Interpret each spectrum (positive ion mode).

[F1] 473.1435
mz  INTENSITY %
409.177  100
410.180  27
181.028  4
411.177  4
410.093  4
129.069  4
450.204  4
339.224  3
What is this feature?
No annotation. Retention 5.2 min.

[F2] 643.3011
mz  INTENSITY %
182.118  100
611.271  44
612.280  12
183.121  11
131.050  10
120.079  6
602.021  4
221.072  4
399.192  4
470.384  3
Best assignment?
No confident match or formula. Retention 5.2 min.

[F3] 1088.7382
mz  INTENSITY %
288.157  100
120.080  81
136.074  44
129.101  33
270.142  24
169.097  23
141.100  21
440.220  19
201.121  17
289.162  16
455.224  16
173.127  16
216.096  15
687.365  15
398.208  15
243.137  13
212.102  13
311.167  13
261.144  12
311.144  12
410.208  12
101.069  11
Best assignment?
No annotation. Retention 5.5 min.

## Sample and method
Sample origin: Homo sapiens
Acquired on: maXis
Material: plasma
Data set: S aureus infection biomarkers
